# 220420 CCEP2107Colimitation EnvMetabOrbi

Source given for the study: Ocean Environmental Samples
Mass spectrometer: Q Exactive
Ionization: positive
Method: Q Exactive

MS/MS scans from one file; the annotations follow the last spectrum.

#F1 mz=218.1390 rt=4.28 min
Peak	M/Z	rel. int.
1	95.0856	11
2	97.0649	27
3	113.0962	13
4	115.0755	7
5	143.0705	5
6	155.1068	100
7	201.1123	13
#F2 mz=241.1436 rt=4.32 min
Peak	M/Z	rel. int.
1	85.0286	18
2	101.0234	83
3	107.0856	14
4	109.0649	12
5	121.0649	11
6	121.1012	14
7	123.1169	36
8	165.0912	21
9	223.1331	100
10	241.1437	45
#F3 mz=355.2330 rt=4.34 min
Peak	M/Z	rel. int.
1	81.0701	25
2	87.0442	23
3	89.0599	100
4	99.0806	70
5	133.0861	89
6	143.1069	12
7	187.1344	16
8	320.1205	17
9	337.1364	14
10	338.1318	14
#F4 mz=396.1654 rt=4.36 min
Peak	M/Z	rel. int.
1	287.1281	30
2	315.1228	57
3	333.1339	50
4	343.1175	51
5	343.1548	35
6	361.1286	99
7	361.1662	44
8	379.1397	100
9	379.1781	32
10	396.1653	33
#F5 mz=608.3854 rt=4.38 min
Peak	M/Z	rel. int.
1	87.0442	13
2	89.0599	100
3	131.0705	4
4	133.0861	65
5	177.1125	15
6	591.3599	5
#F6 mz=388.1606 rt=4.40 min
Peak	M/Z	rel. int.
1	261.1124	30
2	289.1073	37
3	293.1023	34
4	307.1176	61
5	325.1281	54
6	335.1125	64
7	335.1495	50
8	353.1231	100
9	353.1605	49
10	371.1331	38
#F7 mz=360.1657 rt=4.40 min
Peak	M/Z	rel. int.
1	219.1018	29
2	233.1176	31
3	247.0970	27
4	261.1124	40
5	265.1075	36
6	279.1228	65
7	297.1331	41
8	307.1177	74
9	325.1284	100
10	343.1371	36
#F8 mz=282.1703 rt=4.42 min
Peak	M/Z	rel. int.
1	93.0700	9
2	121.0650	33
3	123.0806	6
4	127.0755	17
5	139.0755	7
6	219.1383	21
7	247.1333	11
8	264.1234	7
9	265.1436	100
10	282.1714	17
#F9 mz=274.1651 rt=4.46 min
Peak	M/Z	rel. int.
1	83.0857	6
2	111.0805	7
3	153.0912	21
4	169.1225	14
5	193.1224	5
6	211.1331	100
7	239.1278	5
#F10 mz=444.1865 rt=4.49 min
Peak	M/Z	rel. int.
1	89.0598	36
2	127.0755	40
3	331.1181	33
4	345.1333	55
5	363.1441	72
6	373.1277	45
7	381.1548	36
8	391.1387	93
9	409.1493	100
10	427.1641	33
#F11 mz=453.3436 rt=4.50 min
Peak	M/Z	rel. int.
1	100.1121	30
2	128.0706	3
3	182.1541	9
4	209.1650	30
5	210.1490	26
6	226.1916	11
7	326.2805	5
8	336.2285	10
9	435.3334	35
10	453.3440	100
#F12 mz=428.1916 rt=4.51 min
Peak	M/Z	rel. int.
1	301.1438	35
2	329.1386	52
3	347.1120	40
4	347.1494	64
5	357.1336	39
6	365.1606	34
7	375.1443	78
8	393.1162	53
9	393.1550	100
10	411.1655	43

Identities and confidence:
F1 (218.1390): Composition C10H20NO4+; not identified further.
Peak formulas, by exact mass: 95.0856: C7H11+; 97.0649: C6H9O+; 113.0962: C7H13O+; 115.0755: C6H11O2+; 143.0705: C7H11O3+ loss of C3H9NO; 155.1068: C9H15O2+ loss of CH5NO2; 201.1123: C10H17O4+ loss of NH3
F2 (241.1436): Ion C13H21O4+, likely [M+H]+ of C13H20O4; structure open.
Peak formulas, by exact mass: 85.0286: C4H5O2+; 101.0234: C4H5O3+; 107.0856: C8H11+; 109.0649: C7H9O+; 121.0649: C8H9O+; 121.1012: C9H13+; 123.1169: C9H15+; 165.0912: C10H13O2+ loss of C3H8O2; 223.1331: C13H19O3+ loss of H2O; 241.1437: precursor
F3 (355.2330): Ion C16H35O8+, likely [M+H]+ of C16H34O8; structure open.
Peak formulas, by exact mass: 81.0701: C6H9+; 87.0442: C4H7O2+; 89.0599: C4H9O2+; 99.0806: C6H11O+; 143.1069: C8H15O2+
F4 (396.1654): Composition C19H26NO8+; not identified further.
Peak formulas, by exact mass: 287.1281: C17H19O4+; 315.1228: C18H19O5+ loss of CH7NO3; 333.1339: C18H21O6+ loss of CH5NO2; 343.1175: C19H19O6+ loss of 2 H2O + NH3; 361.1286: C19H21O7+ loss of H2O + NH3; 379.1397: C19H23O8+ loss of NH3; 396.1653: precursor
F5 (608.3854): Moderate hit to HO-PEG13-OH, OCCOCCOCCOCCOCCOCCOCCOCCOCCOCCOCCOCCOCCO; C26H54O14 as [M+NH4]+. The formula is firmer than the structure.
Peak formulas, by exact mass: 87.0442: C4H7O2+; 89.0599: C4H9O2+; 177.1125: C8H17O4+
F6 (388.1606): Ion C17H26NO9+, likely [M+NH4]+ of C17H22O9; structure open. Likely class: Prenol lipids.
Peak formulas, by exact mass: 261.1124: C15H17O4+; 289.1073: C16H17O5+ loss of CH9NO4; 293.1023: C15H17O6+ loss of C2H9NO3; 307.1176: C16H19O6+ loss of CH7NO3; 325.1281: C16H21O7+ loss of CH5NO2; 335.1125: C17H19O7+ loss of 2 H2O + NH3; 353.1231: C17H21O8+ loss of H2O + NH3; 371.1331: C17H23O9+ loss of NH3
F7 (360.1657): Ion C16H26NO8+, likely [M+NH4]+ of C16H22O8; structure open.
Peak formulas, by exact mass: 219.1018: C13H15O3+; 233.1176: C14H17O3+; 247.0970: C14H15O4+; 261.1124: C15H17O4+ loss of CH9NO4; 265.1075: C14H17O5+ loss of C2H9NO3; 279.1228: C15H19O5+ loss of CH7NO3; 297.1331: C15H21O6+ loss of CH5NO2; 307.1177: C16H19O6+ loss of 2 H2O + NH3; 325.1284: C16H21O7+ loss of H2O + NH3
F8 (282.1703): Composition C15H24NO4+; not identified further.
Peak formulas, by exact mass: 93.0700: C7H9+; 121.0650: C8H9O+; 123.0806: C8H11O+; 127.0755: C7H11O2+; 139.0755: C8H11O2+; 219.1383: C14H19O2+ loss of CH5NO2; 247.1333: C15H19O3+ loss of H2O + NH3; 265.1436: C15H21O4+ loss of NH3; 282.1714: precursor
F9 (274.1651): Composition C13H24NO5+; not identified further.
Peak formulas, by exact mass: 83.0857: C6H11+; 111.0805: C7H11O+; 153.0912: C9H13O2+; 169.1225: C10H17O2+; 193.1224: C12H17O2+ loss of CH7NO3; 211.1331: C12H19O3+ loss of CH5NO2; 239.1278: C13H19O4+ loss of H2O + NH3
F10 (444.1865): Ion C20H30NO10+, likely [M+NH4]+ of C20H26O10; structure open.
Peak formulas, by exact mass: 89.0598: C4H9O2+; 127.0755: C7H11O2+; 331.1181: C18H19O6+; 345.1333: C19H21O6+ loss of CH9NO4; 363.1441: C19H23O7+ loss of CH7NO3; 373.1277: C20H21O7+ loss of H9NO3; 381.1548: C19H25O8+ loss of CH5NO2; 391.1387: C20H23O8+ loss of 2 H2O + NH3; 409.1493: C20H25O9+ loss of H2O + NH3
F11 (453.3436): Composition C24H45N4O4+; not identified further. Likely class: Lactams.
Peak formulas, by exact mass: 100.1121: C6H14N+; 128.0706: C6H10NO2+; 182.1541: C11H20NO+; 209.1650: C12H21N2O+; 210.1490: C12H20NO2+; 226.1916: C12H24N3O+; 326.2805: C18H36N3O2+; 336.2285: C18H30N3O3+; 435.3334: C24H43N4O3+ loss of H2O; 453.3440: precursor
F12 (428.1916): Ion C20H30NO9+, likely [M+NH4]+ of C20H26O9; structure open.
Peak formulas, by exact mass: 301.1438: C18H21O4+; 329.1386: C19H21O5+ loss of CH9NO4; 347.1120: C18H19O7+ loss of C2H11NO2; 347.1494: C19H23O6+ loss of CH7NO3; 357.1336: C20H21O6+ loss of H9NO3; 365.1606: C19H25O7+ loss of CH5NO2; 375.1443: C20H23O7+ loss of 2 H2O + NH3; 393.1550: C20H25O8+ loss of H2O + NH3; 411.1655: C20H27O9+ loss of NH3
